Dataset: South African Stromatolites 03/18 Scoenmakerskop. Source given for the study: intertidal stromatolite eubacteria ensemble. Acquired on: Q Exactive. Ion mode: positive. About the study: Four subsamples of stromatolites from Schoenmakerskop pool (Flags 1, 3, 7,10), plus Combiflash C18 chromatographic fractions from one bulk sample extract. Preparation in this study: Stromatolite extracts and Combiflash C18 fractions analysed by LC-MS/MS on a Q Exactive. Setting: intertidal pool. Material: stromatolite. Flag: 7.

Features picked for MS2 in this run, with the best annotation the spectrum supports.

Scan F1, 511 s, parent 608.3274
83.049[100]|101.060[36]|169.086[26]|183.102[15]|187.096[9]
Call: Ion C28H50NO13+, likely [M+NH4]+ of C28H46O13; structure open. Estimated probability 0.99.

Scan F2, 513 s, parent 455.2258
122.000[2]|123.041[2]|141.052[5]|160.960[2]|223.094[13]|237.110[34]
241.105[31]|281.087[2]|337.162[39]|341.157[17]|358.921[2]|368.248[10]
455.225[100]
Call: Ion C21H36NaO9+, likely [M+Na]+ of C21H36O9; structure open. Estimated probability 0.98.

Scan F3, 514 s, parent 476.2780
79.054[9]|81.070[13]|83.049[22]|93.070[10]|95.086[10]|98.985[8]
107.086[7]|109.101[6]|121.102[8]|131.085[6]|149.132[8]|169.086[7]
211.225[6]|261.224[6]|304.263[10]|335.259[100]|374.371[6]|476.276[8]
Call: [M+H]+ of LPE 18:3, C23H42NO7P (rule-based lipid annotation).

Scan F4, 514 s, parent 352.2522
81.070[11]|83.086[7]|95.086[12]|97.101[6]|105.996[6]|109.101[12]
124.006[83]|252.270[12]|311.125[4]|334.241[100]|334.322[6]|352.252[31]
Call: Ion C17H38NO4S+, likely [M+H]+ of C17H37NO4S; structure open. Class: Organic sulfonic acids and derivatives. Estimated probability 0.99.
Structure candidates for C17H37NO4S [M+H]+, most likely first: Capnine, CC(C)CCCCCCCCCCCC(O)C(N)CS(=O)(=O)O 30%; CCCCCCCCCCCCCCC(O)C(N)CS(=O)(=O)O (in silico) 8%; none of these 62%

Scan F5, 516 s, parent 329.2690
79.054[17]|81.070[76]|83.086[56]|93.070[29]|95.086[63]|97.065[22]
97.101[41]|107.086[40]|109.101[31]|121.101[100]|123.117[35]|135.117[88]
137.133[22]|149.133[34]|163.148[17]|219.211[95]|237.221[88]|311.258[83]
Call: Ion formula C19H37O4+; adduct and structure open. Class: Glycerolipids. Estimated probability 1.00.

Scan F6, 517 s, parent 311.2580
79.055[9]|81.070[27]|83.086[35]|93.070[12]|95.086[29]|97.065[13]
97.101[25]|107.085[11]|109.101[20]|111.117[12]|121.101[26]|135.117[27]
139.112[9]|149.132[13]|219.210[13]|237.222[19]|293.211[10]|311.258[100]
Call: Ion formula C19H35O3+; adduct and structure open. Class: Glycerolipids. May be an in-source fragment. Estimated probability 1.00.

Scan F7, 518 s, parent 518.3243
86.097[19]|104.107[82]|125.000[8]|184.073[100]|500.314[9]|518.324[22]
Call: lysophosphatidylcholine; LPC 18:3; C26H48NO7P; [M+H]+.

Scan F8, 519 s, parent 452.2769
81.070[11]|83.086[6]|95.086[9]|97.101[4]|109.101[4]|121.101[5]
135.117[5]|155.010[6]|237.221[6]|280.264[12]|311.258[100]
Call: Fragments are those of a lysophosphatidylethanolamine. Mass fits LPE 16:1, C21H42NO7P, as [M+H]+.

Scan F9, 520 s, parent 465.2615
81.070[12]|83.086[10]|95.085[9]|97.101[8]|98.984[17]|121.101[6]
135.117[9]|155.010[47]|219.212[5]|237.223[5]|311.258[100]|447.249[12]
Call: Ion formula probably C22H42O8P+. Estimated probability 0.81.

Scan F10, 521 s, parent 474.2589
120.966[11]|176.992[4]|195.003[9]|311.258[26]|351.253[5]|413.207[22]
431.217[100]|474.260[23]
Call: Ion C21H42NNaO7P+, likely [M+Na]+ of C21H42NO7P; structure open. Class: Glycerophospholipids. Estimated probability 0.98.

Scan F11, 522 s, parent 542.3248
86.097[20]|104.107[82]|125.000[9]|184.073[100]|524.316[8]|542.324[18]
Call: Fragments are those of a lysophosphatidylcholine. Mass fits LPC 20:5, C28H48NO7P, as [M+H]+.

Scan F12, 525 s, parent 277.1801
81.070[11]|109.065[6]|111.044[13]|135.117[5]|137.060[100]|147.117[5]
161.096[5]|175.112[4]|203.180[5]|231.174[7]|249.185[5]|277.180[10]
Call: Ion formula C17H25O3+; adduct and structure open. Estimated probability 1.00.

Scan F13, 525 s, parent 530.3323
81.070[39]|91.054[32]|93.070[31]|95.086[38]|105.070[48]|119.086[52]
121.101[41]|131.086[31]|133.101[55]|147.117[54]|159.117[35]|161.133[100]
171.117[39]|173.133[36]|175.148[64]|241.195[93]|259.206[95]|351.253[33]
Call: Ion C27H48NO9+, likely [M+NH4]+ of C27H44O9; structure open. Estimated probability 0.97.

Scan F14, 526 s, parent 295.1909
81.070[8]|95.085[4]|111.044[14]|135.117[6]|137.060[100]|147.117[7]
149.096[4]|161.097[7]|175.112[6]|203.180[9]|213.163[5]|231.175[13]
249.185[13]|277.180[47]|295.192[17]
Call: Ion C17H27O4+, likely [M+H]+ of C17H26O4; structure open. Estimated probability 0.85.

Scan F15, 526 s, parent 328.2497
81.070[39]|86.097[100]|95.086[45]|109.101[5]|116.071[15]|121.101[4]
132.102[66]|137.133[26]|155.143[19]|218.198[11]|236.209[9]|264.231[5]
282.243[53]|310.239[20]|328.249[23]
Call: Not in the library, but it fragments like 3-hydroxydecanoyl leucine (CCCCCCCC(O)CC(=O)NC(CC(C)C)C(=O)O) offset by +26.0157 = +C2H2. Likely C18H33NO4, observed as [M+H]+. The scaffold is a hypothesis.

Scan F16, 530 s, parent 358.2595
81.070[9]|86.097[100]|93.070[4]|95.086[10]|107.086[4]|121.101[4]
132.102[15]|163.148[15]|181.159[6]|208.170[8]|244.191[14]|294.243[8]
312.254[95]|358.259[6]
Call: Ion C19H36NO5+, likely [M+H]+ of C19H35NO5; structure open. Class: Carboxylic acids and derivatives. Estimated probability 0.86.

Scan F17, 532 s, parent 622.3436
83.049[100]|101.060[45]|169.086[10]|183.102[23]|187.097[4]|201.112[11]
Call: Ion C29H52NO13+, likely [M+NH4]+ of C29H48O13; structure open. Class: Carboxylic acids and derivatives. Estimated probability 0.98.

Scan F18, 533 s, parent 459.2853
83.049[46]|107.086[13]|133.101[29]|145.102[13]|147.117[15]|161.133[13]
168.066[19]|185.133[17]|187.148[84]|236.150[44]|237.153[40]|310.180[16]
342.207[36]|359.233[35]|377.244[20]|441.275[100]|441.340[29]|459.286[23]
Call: Ion formula probably C26H39N2O5+. Estimated probability 0.78.

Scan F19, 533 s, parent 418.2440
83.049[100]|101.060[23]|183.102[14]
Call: Ion C20H36NO8+, likely [M+NH4]+ of C20H32O8; structure open. Estimated probability 0.97.
Structure candidates for C20H32O8 [M+NH4]+, most likely first: CCC1CC(=O)OC(CC)CC(=O)OC(CC)CC(=O)OC(CC)CC(=O)O1 30%; (AA-BD)2 cylic, O=C1CCCCC(=O)OCCCCOC(=O)CCCCC(=O)OCCCCO1 4%; none of these 66%

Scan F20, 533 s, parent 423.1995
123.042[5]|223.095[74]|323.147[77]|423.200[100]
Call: Ion formula C20H32NaO8+; adduct and structure open. Estimated probability 0.99.
